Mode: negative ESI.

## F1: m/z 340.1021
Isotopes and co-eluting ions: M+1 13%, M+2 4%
strong (>30%): 59.0136 [C2H3O2-] 72.9928 [C2HO3-] 114.0556 [C5H8NO2-] 130.0504 [C5H8NO3-] 164.0709 [C9H10NO2-] 178.0726 209.1286 225.0871
medium (5-30%): 113.0240 [C5H5O3-] 181.0974
ID: C15H18NO8-; most likely C15H19NO8 as [M-H]-. No structure assigned. Eluted at 0.6 min. CE 30.
Candidates for C15H19NO8 [M-H]-, with the chance of each: O=C(O)C(Cc1ccccc1)NCC(=O)C(O)C(O)C(O)C(=O)O 10% | none of these 90%

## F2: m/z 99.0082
strong (>30%): 55.0187 [C3H3O- (loss of CO2)] 99.0083 [C4H3O3- (precursor)]
medium (5-30%): 71.0135 [C3H3O2- (loss of CO)]
ID: Composition C4H3O3-; not identified further. May be an in-source fragment. Eluted at 0.7 min. CE 30.

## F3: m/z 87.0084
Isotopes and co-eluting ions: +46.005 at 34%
strong (>30%): 87.0084 [C3H3O3- (precursor)]
medium (5-30%): 43.0188 [C2H3O- (loss of CO2)]
weak (<5%): 41.0031 [C2HO- (loss of CH2O2)] 41.9983 44.0141 45.9934 56.9980 [C2HO2- (loss of CH2O)] 57.0342 59.0136 [C2H3O2- (loss of CO)]
ID: Composition C3H3O3-; not identified further. Eluted at 0.6 min. CE 30.

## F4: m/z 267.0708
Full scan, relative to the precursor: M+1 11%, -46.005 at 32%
strong (>30%): 113.0240 [C5H5O3-] 267.0708 [C9H15O9- (precursor)]
medium (5-30%): 59.0136 [C2H3O2-] 71.0136 [C3H3O2-] 75.0085 [C2H3O3-] 85.0291 [C4H5O2-] 89.0241 [C3H5O3-] 110.0719 150.0415 153.0661
ID: Composition C9H15O9-; not identified further. Eluted at 0.6 min. CE 30.

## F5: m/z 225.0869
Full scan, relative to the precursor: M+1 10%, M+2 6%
strong (>30%): 82.0295 [C4H4NO-] 181.0974 [C9H13N2O2- (loss of CO2)] 225.0871 [C10H13N2O4- (precursor)]
medium (5-30%): 112.0399 [C5H6NO2-] 153.0678 165.0664 [C8H9N2O2- (loss of C2H4O2)] 182.1007
weak (<5%): 110.0244 [C5H4NO2-]
ID: Composition C10H13N2O4-; not identified further. Likely class: Carboxylic acids and derivatives. Eluted at 0.7 min. CE 30.

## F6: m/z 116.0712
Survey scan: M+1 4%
strong (>30%): 73.0292 [C3H5O2- (loss of C2H5N)]
medium (5-30%): 99.0084 116.0712 [C5H10NO2- (precursor)]
ID: C5H10NO2-; most likely C5H11NO2 as [M-H]-. No structure assigned. Likely class: Carboxylic acids and derivatives. Eluted at 0.6 min. CE 30.
Candidates for C5H11NO2 [M-H]-, with the chance of each: 3-amino-2-methylbutanoic acid, CC(N)C(C)C(=O)O 46% | 2-methyl-3-(methylamino)propanoic acid, CNCC(C)C(=O)O 4% | none of these 50%

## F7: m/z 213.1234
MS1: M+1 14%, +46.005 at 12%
strong (>30%): 114.0555 [C5H8NO2- (loss of C5H9NO)] 169.0857 [C9H13O3- (loss of CH4N2)] 213.1233 [C10H17N2O3- (precursor)]
medium (5-30%): 59.0136 [C2H3O2-] 68.0503 [C4H6N-] 70.0659 [C4H8N-] 72.9928 [C2HO3-] 98.0606 [C5H8NO-] 109.0655 [C7H9O-] 141.0915 [C8H13O2- (loss of C2H4N2O)]
ID: C10H17N2O3-; most likely C10H18N2O3 as [M-H]-. No structure assigned. Likely class: Carboxylic acids and derivatives. Eluted at 0.6 min. CE 30.

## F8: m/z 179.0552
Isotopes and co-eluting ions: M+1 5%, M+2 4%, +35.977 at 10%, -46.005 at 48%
strong (>30%): 75.0084 [C2H3O3-] 179.0552 [C6H11O6- (precursor)]
medium (5-30%): 59.0136 [C2H3O2-] 87.0084 [C3H3O3- (loss of C3H8O3)] 99.0084 [C4H3O3- (loss of C2H8O3)] 119.0498 136.0763 143.0344 [C6H7O4- (loss of 2 H2O)] 161.0449 [C6H9O5- (loss of H2O)] 163.0393
ID: Composition C6H11O6-; not identified further. Eluted at 0.6 min. CE 30.

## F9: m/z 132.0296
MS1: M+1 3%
strong (>30%): 87.0447 88.0400 [C3H6NO2- (loss of CO2)] 115.0031 [C4H3O4- (loss of NH3)] 132.0295 [C4H6NO4- (precursor)]
medium (5-30%): 71.0135 [C3H3O2- (loss of CH3NO2)] 73.0291 [C3H5O2- (loss of CHNO2)] 113.0353 114.0191 [C4H4NO3- (loss of H2O)]
ID: C4H7NO4, seen as [M-H]-; assigned to Aspartic acid, NC(CC(=O)O)C(=O)O. Likely class: Carboxylic acids and derivatives. Eluted at 0.7 min. CE 30.
Candidates for C4H7NO4 [M-H]-, with the chance of each: Aspartic acid, NC(CC(=O)O)C(=O)O 94% | none of these 6%

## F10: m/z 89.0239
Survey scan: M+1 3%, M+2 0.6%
strong (>30%): 89.0240 [C3H5O3- (precursor)]
medium (5-30%): 43.0188 [C2H3O- (loss of CH2O2)]
weak (<5%): 41.0031 [C2HO- (loss of CH4O2)] 71.0135 [C3H3O2- (loss of H2O)] 87.0085
ID: Composition C3H5O3-; not identified further. May be an in-source fragment. Eluted at 0.7 min. CE 30.

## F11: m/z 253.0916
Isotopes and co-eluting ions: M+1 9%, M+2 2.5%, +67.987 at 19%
strong (>30%): 59.0136 [C2H3O2-]
medium (5-30%): 87.0083 [C3H3O3-] 96.9596 103.0032 [C3H3O4-] 110.0718 117.0187 [C4H5O4-] 121.0291 [C7H5O2-] 161.0447 [C6H9O5- (loss of C3H8O3)] 193.0710 [C7H13O6- (loss of C2H4O2)]
weak (<5%): 130.9985 [C4H3O5-]
ID: Composition C9H17O8-; not identified further. Eluted at 0.6 min. CE 30.

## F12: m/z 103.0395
strong (>30%): 59.0136 [C2H3O2- (loss of C2H4O)] 103.0396 [C4H7O3- (precursor)]
medium (5-30%): 57.0343 [C3H5O- (loss of CH2O2)]
ID: Composition C4H7O3-; not identified further. Eluted at 0.7 min. CE 30.

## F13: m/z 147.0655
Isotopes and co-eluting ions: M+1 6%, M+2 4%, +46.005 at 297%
strong (>30%): 59.0136 [C2H3O2- (loss of C4H8O2)] 61.0292 [C2H5O2- (loss of C4H6O2)] 85.0291 [C4H5O2- (loss of C2H6O2)] 87.0084 [C3H3O3- (loss of C3H8O)] 129.0188 147.0658 [C6H11O4- (precursor)]
medium (5-30%): 46.9959 75.0084 [C2H3O3- (loss of C4H8O)] 102.0556 103.0544
ID: Composition C6H11O4-; not identified further. Eluted at 0.7 min. CE 30.

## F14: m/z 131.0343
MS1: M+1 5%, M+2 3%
strong (>30%): 87.0447 [C4H7O2- (loss of CO2)] 88.0400 131.0345 [C5H7O4- (precursor)]
medium (5-30%): 59.0136 [C2H3O2- (loss of C3H4O2)] 71.0135 [C3H3O2- (loss of C2H4O2)] 73.0292 [C3H5O2- (loss of C2H2O2)] 89.0240 [C3H5O3- (loss of C2H2O)] 113.0352 114.0191 115.0031 [C4H3O4- (loss of CH4)]
ID: Composition C5H7O4-; not identified further. Eluted at 0.6 min. CE 30.

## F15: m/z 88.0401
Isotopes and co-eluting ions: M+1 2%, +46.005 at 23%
strong (>30%): 43.0188 [C2H3O- (loss of CH3NO)] 88.0400 [C3H6NO2- (precursor)]
medium (5-30%): 41.0031 [C2HO- (loss of CH5NO)]
weak (<5%): 71.0134 [C3H3O2- (loss of NH3)]
ID: Composition C3H6NO2-; not identified further. May be an in-source fragment. Eluted at 0.7 min. CE 30.

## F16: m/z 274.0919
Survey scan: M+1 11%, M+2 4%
strong (>30%): 89.0240 [C3H5O3-] 274.0920 [C11H16NO7- (precursor)]
medium (5-30%): 71.0135 [C3H3O2-] 202.0711 [C8H12NO5- (loss of C3H4O2)] 232.0817 [C9H14NO6- (loss of C2H2O)]
weak (<5%): 58.0296 [C2H4NO-] 100.0399 [C4H6NO2-] 130.0867 [C6H12NO2-] 142.0506 [C6H8NO3-] 257.1129
ID: C11H16NO7-; most likely C11H17NO7 as [M-H]-. No structure assigned. Eluted at 0.6 min. CE 30.
Candidates for C11H17NO7 [M-H]-, with the chance of each: CC(O)=NC1C2OCC(O2)C(O)C1OC(C)C(=O)O 43% | CC(=O)NC1C2COC(O2)C(O)C1OC(C)C(=O)O 6% | none of these 51%

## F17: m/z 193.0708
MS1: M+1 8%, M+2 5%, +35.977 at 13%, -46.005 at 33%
strong (>30%): 59.0136 [C2H3O2-] 73.0292 [C3H5O2-] 85.0291 [C4H5O2-] 101.0239 [C4H5O3- (loss of C3H8O3)] 161.0448 [C6H9O5- (loss of CH4O)] 193.0709 [C7H13O6- (precursor)]
medium (5-30%): 71.0135 [C3H3O2-] 87.0084 [C3H3O3-] 99.0083 [C4H3O3- (loss of C3H10O3)] 105.0375
ID: Tentative: Quebrachitol (C7H14O6, [M-H]-), COC1C(O)C(O)C(O)C(O)C1O, or a close isomer. (Organic oxygen compounds / Organooxygen compounds). Eluted at 0.7 min. CE 30.

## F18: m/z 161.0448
strong (>30%): 99.0447 [C5H7O2- (loss of CH2O3)] 117.0552 [C5H9O3- (loss of CO2)]
medium (5-30%): 57.0343 [C3H5O-] 59.0136 [C2H3O2-] 71.0499 [C4H7O- (loss of C2H2O4)] 101.0239 [C4H5O3- (loss of C2H4O2)] 115.0760 161.0453 [C6H9O5- (precursor)]
weak (<5%): 44.9980 [CHO2-] 85.0291 [C4H5O2- (loss of C2H4O3)]
ID: Composition C6H9O5-; not identified further. Likely class: Fatty Acyls. May be an in-source fragment. Eluted at 0.7 min. CE 30.

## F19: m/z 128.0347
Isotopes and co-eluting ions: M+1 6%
strong (>30%): 128.0348 [C5H6NO3- (precursor)]
medium (5-30%): 85.0292 [C4H5O2- (loss of HNCO)]
weak (<5%): 55.0187 [C3H3O- (loss of C2H3NO2)] 57.0344 [C3H5O- (loss of C2HNO2)] 59.0136 [C2H3O2- (loss of C3H3NO)] 67.0187 [C4H3O- (loss of CH3NO2)] 82.0295 [C4H4NO- (loss of CH2O2)] 83.0499 84.0450 [C4H6NO- (loss of CO2)] 101.0239 [C4H5O3- (loss of HCN)]
ID: Composition C5H6NO3-; not identified further. Eluted at 0.6 min. CE 30.

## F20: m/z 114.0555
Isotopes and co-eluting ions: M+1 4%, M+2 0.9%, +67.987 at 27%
strong (>30%): 114.0555 [C5H8NO2- (precursor)]
weak (<5%): 41.9984 [CNO- (loss of C4H8O)] 68.0503 [C4H6N- (loss of CH2O2)] 71.0135 [C3H3O2- (loss of C2H5N)] 71.0500 [C4H7O- (loss of HNCO)] 86.0244 [C3H4NO2- (loss of C2H4)]
ID: Composition C5H8NO2-; not identified further. Eluted at 0.6 min. CE 30.

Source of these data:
Organism or sample type: Medicago sativa (alfalfa silage)
Mass spectrometer: Thermo Orbitrap Exploris 120
Sample metadata: material: alfalfa silage; treatment: Lactiplantibacillus plantarum BX62 inoculation; method: negative mode; sample source: BX62 Silage; chromatography: Reversed phase; Phenomenex Kinetex HILIC (50 x 2.1 mm, 2.6 μm); factor: BX62 inoculation
Title: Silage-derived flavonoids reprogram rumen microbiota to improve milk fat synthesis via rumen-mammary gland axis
